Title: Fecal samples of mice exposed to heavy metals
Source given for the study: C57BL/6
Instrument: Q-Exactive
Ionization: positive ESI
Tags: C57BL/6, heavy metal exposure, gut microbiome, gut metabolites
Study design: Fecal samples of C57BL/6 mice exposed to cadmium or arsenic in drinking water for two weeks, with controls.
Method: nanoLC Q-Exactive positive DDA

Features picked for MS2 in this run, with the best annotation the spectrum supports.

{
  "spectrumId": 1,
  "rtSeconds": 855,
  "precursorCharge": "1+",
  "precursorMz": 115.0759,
  "data": [[55.055, 13.9, "C4H7+ loss of C2H4O2"], [57.035, 5.2, "C3H5O+ loss of C3H6O"], [59.050, 6.9, "C3H7O+ loss of C3H4O"], [69.071, 100.0, "C5H9+ loss of CH2O2"], [73.066, 15.3, "C4H9O+ loss of C2H2O"], [75.027, 3.4], [79.055, 3.0], [93.037, 3.4], [97.065, 34.5, "C6H9O+ loss of H2O"], [115.076, 16.0, "C6H11O2+ (precursor)"]]
}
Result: Composition C6H11O2+; not identified further. Likely class: Lactones. Confidence 1.00.

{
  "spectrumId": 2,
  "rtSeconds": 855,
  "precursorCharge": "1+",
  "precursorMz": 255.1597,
  "data": [[57.071, 36.7, "C4H9+ loss of C10H14O4"], [69.071, 35.5, "C5H9+ loss of C9H14O4"], [81.071, 56.4, "C6H9+ loss of C8H14O4"], [83.086, 34.6, "C6H11+ loss of C8H12O4"], [95.086, 100.0, "C7H11+ loss of C7H12O4"], [97.066, 84.0, "C6H9O+ loss of C8H14O3"], [99.045, 26.2, "C5H7O2+ loss of C9H16O2"], [107.086, 27.4, "C8H11+ loss of C6H12O4"], [109.102, 65.8, "C8H13+ loss of C6H10O4"], [121.102, 61.5, "C9H13+ loss of C5H10O4"], [123.081, 63.5], [135.117, 37.5, "C10H15+ loss of C4H8O4"], [137.097, 79.7, "C9H13O+ loss of C5H10O3"], [139.076, 27.7, "C8H11O2+ loss of C6H12O2"], [159.117, 34.7, "C12H15+ loss of C2H8O4"], [177.128, 33.3, "C12H17O+ loss of C2H6O3"], [179.107, 89.7, "C11H15O2+ loss of C3H8O2"], [237.186, 28.2]]
}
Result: Composition C14H23O4+; not identified further. Confidence 0.99.

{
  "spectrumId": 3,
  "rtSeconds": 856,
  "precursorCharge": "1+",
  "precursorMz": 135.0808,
  "data": [[53.040, 6.0, "C4H5+ loss of C5H6O"], [57.034, 5.9, "C3H5O+ loss of C6H6"], [59.050, 21.9, "C3H7O+ loss of C6H4"], [73.029, 10.3], [73.066, 96.0], [77.040, 4.5, "C6H5+ loss of C3H6O"], [79.055, 25.3, "C6H7+ loss of C3H4O"], [89.060, 19.3], [91.055, 10.0, "C7H7+ loss of C2H4O"], [93.071, 13.5, "C7H9+ loss of C2H2O"], [95.050, 33.5, "C6H7O+ loss of C3H4"], [105.045, 9.9], [105.070, 5.1, "C8H9+ loss of CH2O"], [107.050, 100.0, "C7H7O+ loss of C2H4"], [107.086, 42.9, "C8H11+ loss of CO"], [135.081, 44.7, "C9H11O+ (precursor)"]]
}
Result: Composition C9H11O+; not identified further. Confidence 1.00.

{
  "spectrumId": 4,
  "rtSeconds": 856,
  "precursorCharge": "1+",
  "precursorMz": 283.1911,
  "data": [[57.071, 31.4, "C4H9+"], [69.071, 30.0, "C5H9+"], [81.071, 54.8, "C6H9+"], [83.086, 40.1, "C6H11+"], [95.086, 73.1, "C7H11+ loss of C9H16O4"], [97.066, 49.4, "C6H9O+ loss of C10H18O3"], [107.086, 31.6, "C8H11+ loss of C8H16O4"], [109.065, 37.0, "C7H9O+ loss of C9H18O3"], [109.102, 67.6, "C8H13+ loss of C8H14O4"], [111.045, 30.1, "C6H7O2+ loss of C10H20O2"], [113.060, 35.8, "C6H9O2+ loss of C10H18O2"], [121.102, 40.6, "C9H13+ loss of C7H14O4"], [123.081, 100.0], [137.096, 35.4, "C9H13O+ loss of C7H14O3"], [179.107, 34.1, "C11H15O2+ loss of C5H12O2"], [207.102, 45.4], [225.113, 47.8, "C12H17O4+ loss of C4H10"], [265.181, 46.2, "C16H25O3+ loss of H2O"]]
}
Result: Composition C16H27O4+; not identified further. Confidence 0.99.

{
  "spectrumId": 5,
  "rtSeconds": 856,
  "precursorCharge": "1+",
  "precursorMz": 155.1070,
  "data": [[57.034, 7.0, "C3H5O+ loss of C6H10O"], [67.055, 38.6, "C5H7+ loss of C4H8O2"], [69.071, 8.7, "C5H9+ loss of C4H6O2"], [71.050, 5.6, "C4H7O+ loss of C5H8O"], [81.071, 34.5, "C6H9+ loss of C3H6O2"], [85.066, 5.9, "C5H9O+ loss of C4H6O"], [93.071, 9.2, "C7H9+ loss of C2H6O2"], [95.050, 9.2, "C6H7O+ loss of C3H8O"], [95.086, 65.7, "C7H11+ loss of C2H4O2"], [97.066, 25.2, "C6H9O+ loss of C3H6O"], [109.066, 15.9, "C7H9O+ loss of C2H6O"], [109.102, 100.0, "C8H13+ loss of CH2O2"], [111.081, 5.6, "C7H11O+ loss of C2H4O"], [113.964, 4.9], [119.086, 6.0, "C9H11+ loss of 2 H2O"], [137.096, 35.4, "C9H13O+ loss of H2O"], [137.133, 7.4], [155.107, 17.7, "C9H15O2+ (precursor)"]]
}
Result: Composition C9H15O2+; not identified further. Confidence 1.00.

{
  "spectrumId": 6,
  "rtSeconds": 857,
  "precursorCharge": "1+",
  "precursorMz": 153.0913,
  "data": [[69.071, 23.4, "C5H9+ loss of C4H4O2"], [79.055, 25.0, "C6H7+ loss of C3H6O2"], [93.034, 21.2, "C6H5O+ loss of C3H8O"], [93.071, 91.2, "C7H9+ loss of C2H4O2"], [95.050, 71.3, "C6H7O+ loss of C3H6O"], [95.086, 33.2, "C7H11+ loss of C2H2O2"], [97.065, 33.9, "C6H9O+ loss of C3H4O"], [107.050, 22.5, "C7H7O+ loss of C2H6O"], [107.086, 62.3, "C8H11+ loss of CH2O2"], [109.065, 19.8, "C7H9O+ loss of C2H4O"], [109.102, 41.5, "C8H13+ loss of CO2"], [111.045, 41.2, "C6H7O2+ loss of C3H6"], [111.081, 100.0, "C7H11O+ loss of C2H2O"], [125.060, 32.4, "C7H9O2+ loss of C2H4"], [125.097, 24.8, "C8H13O+ loss of CO"], [135.081, 27.7, "C9H11O+ loss of H2O"], [135.117, 52.5], [153.092, 75.2, "C9H13O2+ (precursor)"]]
}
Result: Composition C9H13O2+; not identified further. Confidence 1.00.

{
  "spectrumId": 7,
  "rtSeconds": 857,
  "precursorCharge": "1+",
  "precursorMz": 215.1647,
  "data": [[57.071, 100.0, "C4H9+ loss of C8H14O3"], [69.071, 25.1, "C5H9+ loss of C7H14O3"], [81.071, 38.1, "C6H9+ loss of C6H14O3"], [83.086, 21.3, "C6H11+ loss of C6H12O3"], [95.086, 81.7, "C7H11+ loss of C5H12O3"], [97.065, 44.8, "C6H9O+ loss of C6H14O2"], [99.045, 20.3, "C5H7O2+ loss of C7H16O"], [109.102, 45.5, "C8H13+ loss of C4H10O3"], [121.029, 43.2], [123.081, 88.3], [127.113, 20.2, "C8H15O+ loss of C4H8O2"], [137.133, 29.9, "C10H17+ loss of C2H6O3"], [151.149, 68.7, "C11H19+ loss of CH2O2 + H2O"], [155.143, 73.5, "C10H19O+ loss of C2H4O2"], [161.133, 19.0, "C12H17+ loss of 3 H2O"], [169.159, 28.6, "C11H21O+ loss of CH2O2"], [180.069, 24.5], [197.155, 45.7, "C12H21O2+ loss of H2O"]]
}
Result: C12H23O3+; most likely C12H22O3 as [M+H]+. No structure assigned. Confidence 0.99.
Structure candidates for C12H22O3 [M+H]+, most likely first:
  CCCCCCCC(=O)OCC=CCO (in silico): 0.13
  5-oxododecanoic Acid, CCCCCCCC(=O)CCCC(=O)O: 0.04
  something else: 0.83

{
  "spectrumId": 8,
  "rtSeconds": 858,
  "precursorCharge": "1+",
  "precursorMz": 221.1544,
  "data": [[57.071, 69.0, "C4H9+ loss of C10H12O2"], [83.087, 20.5, "C6H11+ loss of C8H10O2"], [87.045, 21.4, "C4H7O2+ loss of C10H14"], [107.086, 28.6, "C8H11+ loss of C6H10O2"], [109.102, 44.8, "C8H13+ loss of C6H8O2"], [111.081, 67.3, "C7H11O+ loss of C7H10O"], [121.065, 29.5, "C8H9O+ loss of C6H12O"], [123.081, 34.5], [133.102, 20.5, "C10H13+ loss of C4H8O2"], [137.096, 70.1, "C9H13O+ loss of C5H8O"], [153.091, 46.2, "C9H13O2+ loss of C5H8"], [161.096, 36.8, "C11H13O+ loss of C3H8O"], [163.113, 45.5, "C11H15O+ loss of C3H6O"], [165.092, 80.3, "C10H13O2+ loss of C4H8"], [175.148, 52.7, "C13H19+ loss of CH2O2"], [193.159, 100.0, "C13H21O+ loss of CO"], [203.144, 30.4, "C14H19O+ loss of H2O"], [221.154, 85.1, "C14H21O2+ (precursor)"]]
}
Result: Composition C14H21O2+; not identified further. Confidence 1.00.

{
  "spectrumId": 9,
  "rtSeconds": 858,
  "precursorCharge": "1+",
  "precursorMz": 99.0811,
  "data": [[53.040, 9.3, "C4H5+ loss of C2H6O"], [55.055, 11.5, "C4H7+ loss of C2H4O"], [56.966, 23.5], [57.035, 15.3, "C3H5O+ loss of C3H6"], [57.046, 20.7], [58.066, 3.0], [71.050, 100.0, "C4H7O+ loss of C2H4"], [77.999, 3.3], [79.019, 14.4], [79.055, 34.9], [81.034, 6.4], [81.071, 97.4, "C6H9+ loss of H2O"], [87.005, 12.5], [88.005, 11.7], [88.024, 3.4], [99.081, 48.1, "C6H11O+ (precursor)"]]
}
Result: Composition C6H11O+; not identified further. Confidence 0.92.

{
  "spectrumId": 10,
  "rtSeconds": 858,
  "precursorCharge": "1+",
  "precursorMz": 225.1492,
  "data": [[57.071, 67.5, "C4H9+ loss of C9H12O3"], [81.071, 66.6, "C6H9+ loss of C7H12O3"], [95.086, 91.9, "C7H11+ loss of C6H10O3"], [107.086, 57.8, "C8H11+ loss of C5H10O3"], [109.102, 100.0, "C8H13+ loss of C5H8O3"], [117.980, 48.5], [119.086, 55.6, "C9H11+ loss of C4H10O3"], [121.102, 81.9, "C9H13+ loss of C4H8O3"], [123.081, 47.9], [123.117, 58.5, "C9H15+ loss of C4H6O3"], [137.096, 48.2, "C9H13O+ loss of C4H8O2"], [147.117, 48.6, "C11H15+ loss of C2H6O3"], [149.096, 51.0, "C10H13O+ loss of C3H8O2"], [149.133, 84.1, "C11H17+ loss of C2H4O3"], [161.133, 51.6, "C12H17+ loss of CH2O2 + H2O"], [165.128, 47.9, "C11H17O+ loss of C2H4O2"], [197.154, 67.4, "C12H21O2+ loss of CO"], [207.138, 54.6, "C13H19O2+ loss of H2O"]]
}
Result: Composition C13H21O3+; not identified further. Confidence 1.00.

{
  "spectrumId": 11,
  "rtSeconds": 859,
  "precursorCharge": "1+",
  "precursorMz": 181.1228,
  "data": [[81.071, 6.2, "C6H9+ loss of C5H8O2"], [83.086, 6.2, "C6H11+ loss of C5H6O2"], [85.029, 7.1, "C4H5O2+ loss of C7H12"], [93.071, 8.0, "C7H9+ loss of C4H8O2"], [95.086, 8.4, "C7H11+ loss of C4H6O2"], [97.102, 7.3, "C7H13+ loss of C4H4O2"], [107.086, 13.2, "C8H11+ loss of C3H6O2"], [121.102, 22.4, "C9H13+ loss of C2H4O2"], [123.042, 25.0], [123.081, 100.0], [123.117, 7.0, "C9H15+ loss of C2H2O2"], [135.081, 5.4, "C9H11O+ loss of C2H6O"], [135.118, 9.3, "C10H15+ loss of CH2O2"], [139.076, 6.0, "C8H11O2+ loss of C3H6"], [163.076, 6.3], [163.112, 6.9, "C11H15O+ loss of H2O"], [163.148, 17.8], [181.123, 30.9, "C11H17O2+ (precursor)"]]
}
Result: Composition C11H17O2+; not identified further. Confidence 1.00.

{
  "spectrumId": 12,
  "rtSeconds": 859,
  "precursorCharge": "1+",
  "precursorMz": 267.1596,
  "data": [[81.071, 34.3, "C6H9+ loss of C9H14O4"], [95.086, 54.0, "C7H11+ loss of C8H12O4"], [97.065, 21.5, "C6H9O+ loss of C9H14O3"], [98.985, 26.5], [107.086, 24.4, "C8H11+ loss of C7H12O4"], [109.065, 50.0, "C7H9O+ loss of C8H14O3"], [109.102, 44.1, "C8H13+ loss of C7H10O4"], [113.060, 22.9, "C6H9O2+ loss of C9H14O2"], [121.102, 38.0, "C9H13+ loss of C6H10O4"], [123.081, 100.0], [133.102, 20.7, "C10H13+ loss of C5H10O4"], [137.097, 20.5, "C9H13O+ loss of C6H10O3"], [151.076, 41.0, "C9H11O2+ loss of C6H12O2"], [161.097, 20.5, "C11H13O+ loss of C4H10O3"], [169.086, 74.7, "C9H13O3+ loss of C6H10O"], [189.091, 46.0, "C12H13O2+ loss of C3H10O2"], [209.118, 29.5, "C12H17O3+ loss of C3H6O"], [267.159, 29.6, "C15H23O4+ (precursor)"]]
}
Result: Composition C15H23O4+; not identified further. Confidence 1.00.

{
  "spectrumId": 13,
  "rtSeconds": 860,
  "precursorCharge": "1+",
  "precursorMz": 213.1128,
  "data": [[57.071, 49.7, "C4H9+ loss of C7H8O4"], [69.071, 64.6, "C5H9+ loss of C6H8O4"], [81.071, 62.1, "C6H9+ loss of C5H8O4"], [83.086, 53.7, "C6H11+ loss of C5H6O4"], [93.071, 48.6, "C7H9+ loss of C4H8O4"], [95.086, 85.7, "C7H11+ loss of C4H6O4"], [97.065, 51.7, "C6H9O+ loss of C5H8O3"], [97.102, 60.2, "C7H13+ loss of C4H4O4"], [107.086, 62.4, "C8H11+ loss of C3H6O4"], [109.102, 100.0, "C8H13+ loss of C3H4O4"], [111.081, 90.7, "C7H11O+ loss of C4H6O3"], [121.102, 77.6, "C9H13+ loss of C2H4O4"], [135.117, 61.9, "C10H15+ loss of CH2O4"], [139.076, 43.3, "C8H11O2+ loss of C3H6O2"], [149.133, 62.1], [167.143, 48.9], [177.164, 60.4], [195.138, 95.9]]
}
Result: Composition C11H17O4+; not identified further. Confidence 0.99.

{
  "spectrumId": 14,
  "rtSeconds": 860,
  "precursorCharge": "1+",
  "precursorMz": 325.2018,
  "data": [[81.071, 30.8, "C6H9+"], [95.087, 33.3, "C7H11+"], [97.065, 48.4, "C6H9O+"], [99.045, 28.1, "C5H7O2+"], [99.081, 26.5, "C6H11O+"], [109.065, 43.2, "C7H9O+"], [109.102, 44.2, "C8H13+"], [111.081, 35.7, "C7H11O+"], [113.060, 48.1, "C6H9O2+"], [121.102, 48.4, "C9H13+"], [123.081, 100.0], [137.097, 40.8, "C9H13O+ loss of C9H16O4"], [139.076, 27.9, "C8H11O2+ loss of C10H18O3"], [151.076, 27.4, "C9H11O2+ loss of C9H18O3"], [165.092, 25.0, "C10H13O2+ loss of C8H16O3"], [169.087, 31.1, "C9H13O3+ loss of C9H16O2"], [179.108, 28.8, "C11H15O2+ loss of C7H14O3"], [325.200, 37.4, "C18H29O5+ (precursor)"]]
}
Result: Best ion formula, uncertain: C18H29O5+. Confidence 0.76.

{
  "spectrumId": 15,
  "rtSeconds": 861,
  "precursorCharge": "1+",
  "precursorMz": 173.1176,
  "data": [[67.055, 43.1, "C5H7+ loss of C4H10O3"], [69.071, 33.4, "C5H9+ loss of C4H8O3"], [71.050, 16.0, "C4H7O+ loss of C5H10O2"], [81.071, 20.2, "C6H9+ loss of C3H8O3"], [85.066, 26.3, "C5H9O+ loss of C4H8O2"], [95.086, 52.5, "C7H11+ loss of C2H6O3"], [97.065, 34.7, "C6H9O+ loss of C3H8O2"], [109.065, 21.3, "C7H9O+ loss of C2H8O2"], [109.102, 100.0, "C8H13+ loss of CH2O2 + H2O"], [111.117, 37.4, "C8H15+ loss of CH2O3"], [113.060, 27.1, "C6H9O2+ loss of C3H8O"], [115.076, 25.3, "C6H11O2+ loss of C3H6O"], [127.076, 36.2, "C7H11O2+ loss of C2H6O"], [127.112, 18.2, "C8H15O+ loss of CH2O2"], [139.112, 33.0], [155.071, 35.3], [155.107, 14.9, "C9H15O2+ loss of H2O"], [157.123, 21.9]]
}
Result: Composition C9H17O3+; not identified further. Confidence 1.00.

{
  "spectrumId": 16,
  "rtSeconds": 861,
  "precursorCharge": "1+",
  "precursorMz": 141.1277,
  "data": [[55.055, 13.2, "C4H7+ loss of C5H10O"], [57.034, 22.2, "C3H5O+ loss of C6H12"], [57.071, 16.7, "C4H9+ loss of C5H8O"], [67.055, 34.9, "C5H7+ loss of C4H10O"], [67.936, 12.8], [71.050, 28.2, "C4H7O+ loss of C5H10"], [81.071, 65.4, "C6H9+ loss of C3H8O"], [83.050, 11.3, "C5H7O+ loss of C4H10"], [83.086, 34.4, "C6H11+ loss of C3H6O"], [85.029, 15.1], [95.050, 23.4], [95.086, 100.0, "C7H11+ loss of C2H6O"], [97.065, 16.8, "C6H9O+ loss of C3H8"], [99.045, 16.3], [99.081, 38.2, "C6H11O+ loss of C3H6"], [123.081, 36.1], [123.117, 36.0, "C9H15+ loss of H2O"], [126.972, 32.7]]
}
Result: Composition C9H17O+; not identified further. Confidence 1.00.

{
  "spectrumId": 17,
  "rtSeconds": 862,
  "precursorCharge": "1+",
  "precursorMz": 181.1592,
  "data": [[81.071, 6.5, "C6H9+ loss of C6H12O"], [85.029, 6.5], [93.071, 7.7, "C7H9+ loss of C5H12O"], [95.086, 10.0, "C7H11+ loss of C5H10O"], [97.102, 6.0, "C7H13+ loss of C5H8O"], [107.086, 11.9, "C8H11+ loss of C4H10O"], [111.081, 5.9, "C7H11O+ loss of C5H10"], [121.102, 21.8, "C9H13+ loss of C3H8O"], [123.042, 16.4], [123.081, 100.0], [123.117, 6.7, "C9H15+ loss of C3H6O"], [135.117, 8.4, "C10H15+ loss of C2H6O"], [139.075, 6.0], [140.952, 7.5], [163.076, 6.0], [163.113, 7.5], [163.149, 17.0, "C12H19+ loss of H2O"], [181.159, 17.1, "C12H21O+ (precursor)"]]
}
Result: Composition C12H21O+; not identified further. Confidence 1.00.

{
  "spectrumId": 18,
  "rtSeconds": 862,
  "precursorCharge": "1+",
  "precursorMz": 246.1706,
  "data": [[57.071, 15.8, "C4H9+ loss of C8H15NO4"], [69.071, 10.5, "C5H9+ loss of C7H15NO4"], [81.071, 9.8, "C6H9+ loss of C6H15NO4"], [83.086, 12.8, "C6H11+ loss of C6H13NO4"], [95.086, 11.5, "C7H11+ loss of C5H13NO4"], [97.066, 37.9, "C6H9O+ loss of C6H15NO3"], [109.065, 14.0, "C7H9O+ loss of C5H15NO3"], [109.102, 16.9, "C8H13+ loss of C4H11NO4"], [111.081, 11.7, "C7H11O+ loss of C5H13NO3"], [113.060, 13.1, "C6H9O2+ loss of C6H15NO2"], [115.076, 100.0, "C6H11O2+ loss of C6H13NO2"], [133.101, 12.8, "C10H13+ loss of C2H11NO4"], [135.117, 31.6, "C10H15+ loss of C2H9NO4"], [151.112, 10.2, "C10H15O+ loss of C2H9NO3"], [153.091, 11.1, "C9H13O2+ loss of C3H11NO2"], [169.087, 17.2, "C9H13O3+ loss of C3H11NO"], [175.149, 31.2], [211.134, 13.1, "C12H19O3+ loss of H2O + NH3"]]
}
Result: Composition C12H24NO4+; not identified further. Confidence 0.98.

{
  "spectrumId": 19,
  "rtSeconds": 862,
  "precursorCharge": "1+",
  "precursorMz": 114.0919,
  "data": [[55.055, 10.8, "C4H7+ loss of C2H5NO"], [59.050, 5.2, "C3H7O+ loss of C3H5N"], [67.055, 3.2, "C5H7+ loss of CH5NO"], [69.071, 69.4, "C5H9+ loss of CH3NO"], [71.030, 7.5], [71.050, 2.5], [72.938, 5.9], [73.048, 8.3], [73.066, 13.8, "C4H9O+ loss of C2H3N"], [79.055, 6.9, "C6H7+ loss of H2O + NH3"], [86.061, 4.2, "C4H8NO+ loss of C2H4"], [91.058, 12.1], [96.053, 4.3], [96.082, 3.2, "C6H10N+ loss of H2O"], [97.029, 3.4], [97.065, 28.1, "C6H9O+ loss of NH3"], [114.092, 100.0, "C6H12NO+ (precursor)"]]
}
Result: Composition C6H12NO+; not identified further. Confidence 1.00.

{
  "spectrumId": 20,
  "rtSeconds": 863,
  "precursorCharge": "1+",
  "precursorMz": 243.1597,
  "data": [[57.071, 51.0, "C4H9+ loss of C9H14O4"], [69.071, 36.1, "C5H9+ loss of C8H14O4"], [71.086, 45.3, "C5H11+ loss of C8H12O4"], [81.071, 49.5, "C6H9+ loss of C7H14O4"], [83.086, 31.6, "C6H11+ loss of C7H12O4"], [93.071, 53.0, "C7H9+ loss of C6H14O4"], [95.086, 72.2, "C7H11+ loss of C6H12O4"], [97.066, 40.1, "C6H9O+ loss of C7H14O3"], [107.086, 40.5, "C8H11+ loss of C5H12O4"], [109.102, 70.3, "C8H13+ loss of C5H10O4"], [111.081, 25.5, "C7H11O+ loss of C6H12O3"], [113.060, 28.5, "C6H9O2+ loss of C7H14O2"], [121.102, 52.3, "C9H13+ loss of C4H10O4"], [123.081, 40.8], [123.117, 100.0, "C9H15+ loss of C4H8O4"], [147.117, 44.6, "C11H15+ loss of C2H8O4"], [165.128, 37.4, "C11H17O+ loss of C2H6O3"], [197.154, 77.4, "C12H21O2+ loss of CH2O2"]]
}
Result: C13H23O4+; most likely C13H22O4 as [M+H]+. No structure assigned. Confidence 0.92.

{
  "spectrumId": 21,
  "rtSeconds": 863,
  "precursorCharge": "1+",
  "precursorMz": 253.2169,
  "data": [[81.071, 55.2, "C6H9+ loss of C10H20O2"], [83.086, 29.7, "C6H11+ loss of C10H18O2"], [95.086, 75.7, "C7H11+ loss of C9H18O2"], [99.081, 30.3, "C6H11O+ loss of C10H18O"], [107.086, 37.8, "C8H11+ loss of C8H18O2"], [109.102, 66.1, "C8H13+ loss of C8H16O2"], [111.081, 38.8, "C7H11O+ loss of C9H18O"], [113.060, 34.7, "C6H9O2+ loss of C10H20"], [121.102, 51.8, "C9H13+ loss of C7H16O2"], [123.081, 80.4], [135.118, 37.8, "C10H15+ loss of C6H14O2"], [137.096, 31.5, "C9H13O+ loss of C7H16O"], [147.118, 31.2], [149.133, 100.0, "C11H17+ loss of C5H12O2"], [177.128, 52.3], [193.123, 44.6], [195.102, 33.0], [235.169, 30.7]]
}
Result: Composition C16H29O2+; not identified further. Confidence 1.00.

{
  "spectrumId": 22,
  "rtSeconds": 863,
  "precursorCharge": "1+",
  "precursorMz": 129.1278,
  "data": [[55.019, 7.8], [55.055, 55.5, "C4H7+ loss of C4H10O"], [57.035, 5.8, "C3H5O+ loss of C5H12"], [57.071, 5.2, "C4H9+ loss of C4H8O"], [59.050, 11.9, "C3H7O+ loss of C5H10"], [67.055, 4.5, "C5H7+ loss of C3H10O"], [69.035, 4.3], [69.071, 89.2, "C5H9+ loss of C3H8O"], [71.050, 30.6, "C4H7O+ loss of C4H10"], [73.066, 6.0, "C4H9O+ loss of C4H8"], [83.050, 16.5], [83.086, 100.0, "C6H11+ loss of C2H6O"], [87.045, 4.0], [87.082, 4.0], [93.071, 8.5], [101.061, 8.9], [111.045, 32.4], [111.081, 32.0]]
}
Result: C8H17O+; most likely C8H16O as [M+H]+. No structure assigned. Confidence 0.96.
Structure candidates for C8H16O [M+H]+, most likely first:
  1-Octen-3-ol, C=CC(O)CCCCC: 0.11
  3,4-dimethylhexanal, CCC(C)C(C)CC=O: 0.03
  something else: 0.86

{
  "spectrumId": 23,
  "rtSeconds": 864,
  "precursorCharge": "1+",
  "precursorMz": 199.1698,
  "data": [[55.055, 29.0, "C4H7+ loss of C8H16O2"], [57.071, 33.3, "C4H9+ loss of C8H14O2"], [69.071, 100.0, "C5H9+ loss of C7H14O2"], [71.050, 24.3, "C4H7O+ loss of C8H16O"], [81.071, 57.6, "C6H9+ loss of C6H14O2"], [83.086, 57.9, "C6H11+ loss of C6H12O2"], [93.071, 30.1, "C7H9+ loss of C5H14O2"], [95.086, 56.3, "C7H11+ loss of C5H12O2"], [97.066, 34.4, "C6H9O+ loss of C6H14O"], [97.102, 40.0, "C7H13+ loss of C5H10O2"], [107.086, 51.5, "C8H11+ loss of C4H12O2"], [111.081, 24.6, "C7H11O+ loss of C5H12O"], [111.117, 44.2, "C8H15+ loss of C4H8O2"], [121.102, 57.0, "C9H13+ loss of C3H10O2"], [123.081, 58.8], [135.117, 26.5, "C10H15+ loss of C2H8O2"], [163.149, 45.1, "C12H19+ loss of 2 H2O"], [181.159, 22.7, "C12H21O+ loss of H2O"]]
}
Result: C12H23O2+; most likely C12H22O2 as [M+H]+. No structure assigned. Confidence 0.98.

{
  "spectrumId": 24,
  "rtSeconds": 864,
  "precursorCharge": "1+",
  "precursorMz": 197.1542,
  "data": [[57.071, 22.8, "C4H9+ loss of C8H12O2"], [69.071, 21.4, "C5H9+ loss of C7H12O2"], [81.071, 34.2, "C6H9+ loss of C6H12O2"], [83.086, 20.8, "C6H11+ loss of C6H10O2"], [95.086, 100.0, "C7H11+ loss of C5H10O2"], [97.066, 28.5, "C6H9O+ loss of C6H12O"], [109.102, 69.2, "C8H13+ loss of C4H8O2"], [119.086, 24.8, "C9H11+ loss of C3H10O2"], [121.102, 31.6, "C9H13+ loss of C3H8O2"], [123.081, 73.8], [123.117, 23.2, "C9H15+ loss of C3H6O2"], [137.097, 99.4, "C9H13O+ loss of C3H8O"], [137.133, 22.5, "C10H17+ loss of C2H4O2"], [139.076, 53.1, "C8H11O2+ loss of C4H10"], [139.112, 32.7, "C9H15O+ loss of C3H6O"], [161.133, 27.1, "C12H17+ loss of 2 H2O"], [179.107, 37.7], [197.154, 41.3, "C12H21O2+ (precursor)"]]
}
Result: Composition C12H21O2+; not identified further. Confidence 1.00.

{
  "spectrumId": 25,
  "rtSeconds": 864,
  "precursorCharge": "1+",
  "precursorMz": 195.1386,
  "data": [[57.071, 47.2, "C4H9+ loss of C8H10O2"], [93.071, 40.9, "C7H9+ loss of C5H10O2"], [95.086, 58.9, "C7H11+ loss of C5H8O2"], [107.086, 47.3, "C8H11+ loss of C4H8O2"], [109.102, 73.5, "C8H13+ loss of C4H6O2"], [111.081, 45.7, "C7H11O+ loss of C5H8O"], [121.102, 57.2, "C9H13+ loss of C3H6O2"], [123.081, 39.7], [135.117, 56.8, "C10H15+ loss of C2H4O2"], [137.097, 68.5, "C9H13O+ loss of C3H6O"], [139.076, 39.4, "C8H11O2+ loss of C4H8"], [149.133, 69.0, "C11H17+ loss of CH2O2"], [153.092, 41.5, "C9H13O2+ loss of C3H6"], [167.144, 39.6, "C11H19O+ loss of CO"], [177.055, 70.2], [177.128, 37.1, "C12H17O+ loss of H2O"], [177.164, 45.7], [195.139, 100.0, "C12H19O2+ (precursor)"]]
}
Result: Composition C12H19O2+; not identified further. Confidence 1.00.

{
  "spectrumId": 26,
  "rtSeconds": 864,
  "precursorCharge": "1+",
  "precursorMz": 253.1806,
  "data": [[81.071, 46.8, "C6H9+ loss of C9H16O3"], [95.086, 66.3, "C7H11+ loss of C8H14O3"], [107.086, 41.8, "C8H11+ loss of C7H14O3"], [109.102, 66.8, "C8H13+ loss of C7H12O3"], [111.081, 42.1, "C7H11O+ loss of C8H14O2"], [113.060, 48.5, "C6H9O2+ loss of C9H16O"], [119.086, 37.2, "C9H11+ loss of C6H14O3"], [121.102, 54.7, "C9H13+ loss of C6H12O3"], [123.081, 76.8], [135.117, 32.7, "C10H15+ loss of C5H10O3"], [137.097, 32.8, "C9H13O+ loss of C6H12O2"], [141.091, 28.6, "C8H13O2+ loss of C7H12O"], [149.133, 100.0, "C11H17+ loss of C4H8O3"], [177.128, 45.8], [193.123, 35.2, "C12H17O2+ loss of C3H8O"], [195.139, 37.2, "C12H19O2+ loss of C3H6O"], [235.170, 34.8, "C15H23O2+ loss of H2O"], [253.180, 65.8, "C15H25O3+ (precursor)"]]
}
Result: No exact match. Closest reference: b-Caryophyllene oxide, C=C1CCC2OC2(C)CCC2C1CC2(C)C ([M+H]+ 221.1900), shifted by +31.9898 (+O2). That gives C15H24O3 ([M+H]+). Treat the relationship as a lead only.

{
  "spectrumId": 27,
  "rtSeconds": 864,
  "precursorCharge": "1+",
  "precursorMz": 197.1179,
  "data": [[57.071, 22.1, "C4H9+ loss of C7H8O3"], [69.071, 22.7, "C5H9+ loss of C6H8O3"], [71.050, 24.1, "C4H7O+ loss of C7H10O2"], [81.071, 43.6, "C6H9+ loss of C5H8O3"], [95.086, 99.9, "C7H11+ loss of C4H6O3"], [97.066, 26.5, "C6H9O+ loss of C5H8O2"], [109.102, 75.1, "C8H13+ loss of C3H4O3"], [111.081, 19.1, "C7H11O+ loss of C4H6O2"], [119.086, 19.3, "C9H11+ loss of C2H6O3"], [121.101, 24.7, "C9H13+ loss of C2H4O3"], [123.081, 69.5], [123.117, 19.4, "C9H15+ loss of C2H2O3"], [137.097, 100.0, "C9H13O+ loss of C2H4O2"], [139.076, 47.9, "C8H11O2+ loss of C3H6O"], [139.112, 28.3, "C9H15O+ loss of C2H2O2"], [161.133, 20.5], [179.107, 29.4, "C11H15O2+ loss of H2O"], [179.144, 21.5]]
}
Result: Composition C11H17O3+; not identified further. Confidence 1.00.

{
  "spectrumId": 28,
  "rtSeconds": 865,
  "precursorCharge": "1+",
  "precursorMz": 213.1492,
  "data": [[57.071, 26.7, "C4H9+ loss of C8H12O3"], [69.071, 45.0, "C5H9+ loss of C7H12O3"], [81.071, 41.7, "C6H9+ loss of C6H12O3"], [83.086, 40.2, "C6H11+ loss of C6H10O3"], [93.071, 32.1, "C7H9+ loss of C5H12O3"], [95.086, 71.7, "C7H11+ loss of C5H10O3"], [97.065, 27.9, "C6H9O+ loss of C6H12O2"], [97.102, 41.7, "C7H13+ loss of C5H8O3"], [107.086, 44.9, "C8H11+ loss of C4H10O3"], [109.102, 100.0, "C8H13+ loss of C4H8O3"], [111.081, 48.3, "C7H11O+ loss of C5H10O2"], [121.102, 50.0, "C9H13+ loss of C3H8O3"], [135.117, 46.5, "C10H15+ loss of C2H6O3"], [137.096, 34.8, "C9H13O+ loss of C3H8O2"], [149.133, 30.7, "C11H17+ loss of CH2O2 + H2O"], [177.127, 26.2], [177.165, 32.5], [195.139, 65.3, "C12H19O2+ loss of H2O"]]
}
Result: Composition C12H21O3+; not identified further. Confidence 1.00.

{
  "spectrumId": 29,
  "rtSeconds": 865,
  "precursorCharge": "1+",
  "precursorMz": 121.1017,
  "data": [[53.040, 3.5], [56.050, 3.7], [59.050, 4.2], [67.055, 4.4, "C5H7+ loss of C4H6"], [77.039, 3.6], [79.055, 22.7, "C6H7+ loss of C3H6"], [84.960, 71.2], [85.946, 3.3], [89.003, 10.8], [91.055, 29.1, "C7H7+ loss of C2H6"], [93.071, 100.0, "C7H9+ loss of C2H4"], [95.050, 28.1], [102.971, 3.7], [103.055, 5.0], [104.071, 17.7], [105.045, 10.6], [105.071, 29.9, "C8H9+ loss of CH4"], [121.102, 52.7, "C9H13+ (precursor)"]]
}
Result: Composition C9H13+; not identified further. Confidence 1.00.
Structure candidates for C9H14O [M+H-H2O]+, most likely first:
  2-methylocta-3,5,7-trien-2-ol, C=CC=CC=CC(C)(C)O: 0.06
  nona-3,5,7-trien-2-ol, CC=CC=CC=CC(C)O: 0.06
  2,6-dimethylhept-5-en-3-yn-2-ol, CC(C)=CC#CC(C)(C)O: 0.04
  something else: 0.84
